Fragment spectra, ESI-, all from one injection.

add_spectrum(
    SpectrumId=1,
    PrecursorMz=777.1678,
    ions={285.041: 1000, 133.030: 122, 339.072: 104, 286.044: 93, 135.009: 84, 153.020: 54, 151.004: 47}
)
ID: Unknown. CE 27.5.

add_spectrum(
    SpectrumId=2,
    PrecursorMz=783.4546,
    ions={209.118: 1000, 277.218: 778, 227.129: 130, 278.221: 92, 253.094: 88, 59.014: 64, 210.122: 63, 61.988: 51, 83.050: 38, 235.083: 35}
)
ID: No confident match or formula. CE 27.5.

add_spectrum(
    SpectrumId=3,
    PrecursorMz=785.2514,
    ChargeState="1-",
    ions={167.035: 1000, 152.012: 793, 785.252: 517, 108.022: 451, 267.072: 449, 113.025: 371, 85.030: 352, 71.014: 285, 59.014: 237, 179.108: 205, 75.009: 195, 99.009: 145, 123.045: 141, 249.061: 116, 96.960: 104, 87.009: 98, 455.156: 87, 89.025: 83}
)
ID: Likely formula C35H46O20 ([M-H]-, ion C35H45O20-). CE 27.5.
Assigned peaks: m/z 785.252 precursor; m/z 455.156 C21H27O11-; m/z 267.072 C9H15O9-; m/z 249.061 C9H13O8-; m/z 179.108 C11H15O2-; m/z 167.035 C8H7O4-; m/z 152.012 C7H4O4-•; m/z 123.045 C7H7O2-; m/z 113.025 C5H5O3-; m/z 108.022 C6H4O2-•; m/z 99.009 C4H3O3-; m/z 89.025 C3H5O3-; m/z 87.009 C3H3O3-; m/z 85.030 C4H5O2-; m/z 75.009 C2H3O3-; m/z 71.014 C3H3O2-; m/z 59.014 C2H3O2-

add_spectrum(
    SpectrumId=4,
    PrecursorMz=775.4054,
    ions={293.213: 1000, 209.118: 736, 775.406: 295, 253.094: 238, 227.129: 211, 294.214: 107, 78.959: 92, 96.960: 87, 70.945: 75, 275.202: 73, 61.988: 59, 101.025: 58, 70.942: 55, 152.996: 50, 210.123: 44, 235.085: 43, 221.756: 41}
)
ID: Unknown. CE 27.5.

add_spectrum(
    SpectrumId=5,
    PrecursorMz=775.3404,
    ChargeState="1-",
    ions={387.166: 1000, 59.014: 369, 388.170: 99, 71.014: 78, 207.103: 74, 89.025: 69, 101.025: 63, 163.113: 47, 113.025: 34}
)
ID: Composition C36H55O18-; not identified further. CE 27.5.
Assigned peaks: m/z 387.166 C18H27O9-; m/z 207.103 C12H15O3-; m/z 163.113 C11H15O-; m/z 101.025 C4H5O3-; m/z 89.025 C3H5O3-; m/z 71.014 C3H3O2-; m/z 59.014 C2H3O2-

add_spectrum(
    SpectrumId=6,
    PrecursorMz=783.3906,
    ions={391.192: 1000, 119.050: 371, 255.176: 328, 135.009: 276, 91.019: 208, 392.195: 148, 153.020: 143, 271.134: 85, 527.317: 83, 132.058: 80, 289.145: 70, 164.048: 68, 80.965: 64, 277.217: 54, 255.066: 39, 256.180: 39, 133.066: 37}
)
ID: Unassigned. CE 27.5.

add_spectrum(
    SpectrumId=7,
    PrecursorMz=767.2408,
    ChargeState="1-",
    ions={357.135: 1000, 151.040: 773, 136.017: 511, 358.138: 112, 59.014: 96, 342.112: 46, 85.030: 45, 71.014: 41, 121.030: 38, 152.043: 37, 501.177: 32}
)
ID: Likely formula C35H44O19 ([M-H]-, ion C35H43O19-). Likely class: Lignan glycosides. CE 27.5.
Assigned peaks: m/z 357.135 C20H21O6-; m/z 151.040 C8H7O3-; m/z 136.017 C7H4O3-•; m/z 85.030 C4H5O2-; m/z 71.014 C3H3O2-; m/z 59.014 C2H3O2-

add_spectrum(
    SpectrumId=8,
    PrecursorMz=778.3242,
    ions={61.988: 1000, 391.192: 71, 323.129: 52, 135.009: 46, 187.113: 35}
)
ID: Not annotated. CE 27.5.

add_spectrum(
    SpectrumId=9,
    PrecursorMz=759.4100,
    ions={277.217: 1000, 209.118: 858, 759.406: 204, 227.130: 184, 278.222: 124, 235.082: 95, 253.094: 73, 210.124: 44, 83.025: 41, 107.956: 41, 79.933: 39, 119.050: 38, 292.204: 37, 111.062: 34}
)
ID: Unknown. CE 27.5.

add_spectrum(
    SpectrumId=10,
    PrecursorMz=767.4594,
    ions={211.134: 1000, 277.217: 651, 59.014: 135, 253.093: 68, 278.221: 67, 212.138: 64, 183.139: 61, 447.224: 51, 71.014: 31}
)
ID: Unassigned. CE 27.5.

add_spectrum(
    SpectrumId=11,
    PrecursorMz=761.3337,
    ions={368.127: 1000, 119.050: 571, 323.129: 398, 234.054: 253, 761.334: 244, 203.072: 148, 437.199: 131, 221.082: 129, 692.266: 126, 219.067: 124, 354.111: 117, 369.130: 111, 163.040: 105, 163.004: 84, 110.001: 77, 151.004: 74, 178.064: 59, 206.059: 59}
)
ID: Unassigned. CE 27.5.

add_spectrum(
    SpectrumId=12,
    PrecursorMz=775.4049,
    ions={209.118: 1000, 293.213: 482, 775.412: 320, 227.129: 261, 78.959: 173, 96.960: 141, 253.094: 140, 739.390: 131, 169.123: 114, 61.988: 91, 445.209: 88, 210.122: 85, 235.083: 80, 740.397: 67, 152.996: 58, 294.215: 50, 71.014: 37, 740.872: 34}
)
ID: Unknown. CE 27.5.

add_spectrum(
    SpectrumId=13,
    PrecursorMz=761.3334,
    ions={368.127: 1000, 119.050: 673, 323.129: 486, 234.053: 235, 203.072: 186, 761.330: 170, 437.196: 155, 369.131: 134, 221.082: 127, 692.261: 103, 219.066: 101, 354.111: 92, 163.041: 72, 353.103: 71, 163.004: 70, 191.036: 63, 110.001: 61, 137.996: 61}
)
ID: Unassigned. CE 27.5.

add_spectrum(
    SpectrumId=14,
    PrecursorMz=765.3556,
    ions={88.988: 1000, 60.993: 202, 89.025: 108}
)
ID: No annotation. CE 27.5.

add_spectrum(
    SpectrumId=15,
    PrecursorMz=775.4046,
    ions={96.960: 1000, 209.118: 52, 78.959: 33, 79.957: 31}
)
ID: No annotation. CE 27.5.

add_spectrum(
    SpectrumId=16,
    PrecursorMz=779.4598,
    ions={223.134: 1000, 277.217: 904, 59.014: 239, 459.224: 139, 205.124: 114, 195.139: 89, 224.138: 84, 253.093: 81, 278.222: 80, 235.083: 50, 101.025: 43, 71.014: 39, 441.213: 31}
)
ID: Not annotated. CE 27.5.

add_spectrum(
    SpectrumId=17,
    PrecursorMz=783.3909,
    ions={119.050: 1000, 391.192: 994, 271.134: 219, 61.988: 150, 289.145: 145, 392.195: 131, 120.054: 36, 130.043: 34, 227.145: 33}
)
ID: No annotation. CE 27.5.

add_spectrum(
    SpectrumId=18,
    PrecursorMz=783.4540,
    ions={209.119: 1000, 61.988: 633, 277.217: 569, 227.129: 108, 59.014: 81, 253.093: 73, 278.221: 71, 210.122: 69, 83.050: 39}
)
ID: No annotation. CE 27.5.

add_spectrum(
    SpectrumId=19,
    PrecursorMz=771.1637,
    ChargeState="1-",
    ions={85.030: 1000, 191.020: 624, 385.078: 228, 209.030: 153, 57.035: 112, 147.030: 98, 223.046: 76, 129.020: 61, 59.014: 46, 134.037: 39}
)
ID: Composition C32H35O22-; not identified further. Likely class: Organooxygen compounds. CE 27.5.
Assigned peaks: m/z 385.078 C16H17O11-; m/z 223.046 C7H11O8-; m/z 209.030 C6H9O8-; m/z 191.020 C6H7O7-; m/z 147.030 C5H7O5-; m/z 129.020 C5H5O4-; m/z 85.030 C4H5O2-; m/z 59.014 C2H3O2-; m/z 57.035 C3H5O-

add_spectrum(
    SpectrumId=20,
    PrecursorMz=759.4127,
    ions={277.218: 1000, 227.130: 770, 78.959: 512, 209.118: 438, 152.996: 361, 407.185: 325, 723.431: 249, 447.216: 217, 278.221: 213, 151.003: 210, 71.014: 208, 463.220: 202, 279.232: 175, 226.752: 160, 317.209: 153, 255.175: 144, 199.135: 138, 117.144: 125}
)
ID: Not annotated. CE 27.5.

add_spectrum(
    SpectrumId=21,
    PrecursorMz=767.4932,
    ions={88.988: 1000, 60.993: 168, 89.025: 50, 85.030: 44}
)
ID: Not annotated. CE 27.5.

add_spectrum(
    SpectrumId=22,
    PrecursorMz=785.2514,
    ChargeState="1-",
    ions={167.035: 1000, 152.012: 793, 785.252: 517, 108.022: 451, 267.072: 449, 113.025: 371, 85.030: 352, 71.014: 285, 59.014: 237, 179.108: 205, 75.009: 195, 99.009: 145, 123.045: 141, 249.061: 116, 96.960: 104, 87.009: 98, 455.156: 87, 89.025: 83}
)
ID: Likely formula C35H46O20 ([M-H]-, ion C35H45O20-). CE 27.5.
Assigned peaks: m/z 785.252 precursor; m/z 455.156 C21H27O11-; m/z 267.072 C9H15O9-; m/z 249.061 C9H13O8-; m/z 179.108 C11H15O2-; m/z 167.035 C8H7O4-; m/z 152.012 C7H4O4-•; m/z 123.045 C7H7O2-; m/z 113.025 C5H5O3-; m/z 108.022 C6H4O2-•; m/z 99.009 C4H3O3-; m/z 89.025 C3H5O3-; m/z 87.009 C3H3O3-; m/z 85.030 C4H5O2-; m/z 75.009 C2H3O3-; m/z 71.014 C3H3O2-; m/z 59.014 C2H3O2-

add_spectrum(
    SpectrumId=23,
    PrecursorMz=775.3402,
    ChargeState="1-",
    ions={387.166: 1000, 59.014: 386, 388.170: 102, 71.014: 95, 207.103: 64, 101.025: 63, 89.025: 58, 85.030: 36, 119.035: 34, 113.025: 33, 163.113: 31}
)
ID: Composition C36H55O18-; not identified further. CE 27.5.
Assigned peaks: m/z 387.166 C18H27O9-; m/z 207.103 C12H15O3-; m/z 101.025 C4H5O3-; m/z 89.025 C3H5O3-; m/z 71.014 C3H3O2-; m/z 59.014 C2H3O2-

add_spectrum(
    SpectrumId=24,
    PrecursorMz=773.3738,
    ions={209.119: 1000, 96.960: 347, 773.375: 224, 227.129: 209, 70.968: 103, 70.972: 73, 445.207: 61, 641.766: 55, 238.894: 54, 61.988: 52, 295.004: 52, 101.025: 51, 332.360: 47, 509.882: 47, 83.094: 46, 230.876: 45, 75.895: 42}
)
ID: No confident match or formula. CE 27.5.

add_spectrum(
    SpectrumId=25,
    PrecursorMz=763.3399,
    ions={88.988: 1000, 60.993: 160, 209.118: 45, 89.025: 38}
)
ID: Unknown. CE 27.5.

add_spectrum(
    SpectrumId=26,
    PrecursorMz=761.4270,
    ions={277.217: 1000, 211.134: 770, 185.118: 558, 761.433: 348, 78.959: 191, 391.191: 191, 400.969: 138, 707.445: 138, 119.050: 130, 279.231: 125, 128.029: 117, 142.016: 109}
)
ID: Unknown. CE 27.5.

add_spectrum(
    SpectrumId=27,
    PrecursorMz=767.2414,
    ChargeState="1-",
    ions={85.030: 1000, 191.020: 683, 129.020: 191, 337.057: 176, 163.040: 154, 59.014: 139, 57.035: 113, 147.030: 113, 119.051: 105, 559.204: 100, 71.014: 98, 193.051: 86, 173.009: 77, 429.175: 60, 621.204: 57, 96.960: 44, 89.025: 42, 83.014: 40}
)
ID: Likely formula C35H44O19 ([M-H]-, ion C35H43O19-). CE 27.5.
Assigned peaks: m/z 621.204 C26H37O17-; m/z 559.204 C25H35O14-; m/z 337.057 C15H13O9-; m/z 193.051 C10H9O4-; m/z 191.020 C6H7O7-; m/z 173.009 C6H5O6-; m/z 163.040 C9H7O3-; m/z 147.030 C5H7O5-; m/z 129.020 C5H5O4-; m/z 119.051 C8H7O-; m/z 89.025 C3H5O3-; m/z 85.030 C4H5O2-; m/z 83.014 C4H3O2-; m/z 71.014 C3H3O2-; m/z 59.014 C2H3O2-; m/z 57.035 C3H5O-

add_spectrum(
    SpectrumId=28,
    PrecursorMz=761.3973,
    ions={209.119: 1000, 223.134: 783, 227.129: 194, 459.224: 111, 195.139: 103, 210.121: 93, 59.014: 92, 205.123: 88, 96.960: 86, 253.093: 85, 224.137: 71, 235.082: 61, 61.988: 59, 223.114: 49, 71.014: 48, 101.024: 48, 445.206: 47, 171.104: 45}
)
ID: Unknown. CE 27.5.

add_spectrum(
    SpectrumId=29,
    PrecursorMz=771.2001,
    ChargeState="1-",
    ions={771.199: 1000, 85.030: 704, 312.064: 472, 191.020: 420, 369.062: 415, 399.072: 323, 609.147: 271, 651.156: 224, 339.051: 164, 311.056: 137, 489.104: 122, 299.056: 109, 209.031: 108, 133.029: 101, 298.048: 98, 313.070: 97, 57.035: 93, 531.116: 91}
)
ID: Likely formula C33H40O21 ([M-H]-, ion C33H39O21-). CE 27.5.
Assigned peaks: m/z 771.199 precursor; m/z 651.156 C29H31O17-; m/z 609.147 C27H29O16-; m/z 531.116 C25H23O13-; m/z 489.104 C23H21O12-; m/z 399.072 C20H15O9-; m/z 369.062 C19H13O8-; m/z 339.051 C18H11O7-; m/z 312.064 C17H12O6-•; m/z 311.056 C17H11O6-; m/z 299.056 C16H11O6-; m/z 298.048 C16H10O6-•; m/z 209.031 C6H9O8-; m/z 191.020 C6H7O7-; m/z 133.029 C8H5O2-; m/z 85.030 C4H5O2-; m/z 57.035 C3H5O-

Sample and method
Study organism: Rhynchosia volubilis
Acquired on: Q Exactive
Title: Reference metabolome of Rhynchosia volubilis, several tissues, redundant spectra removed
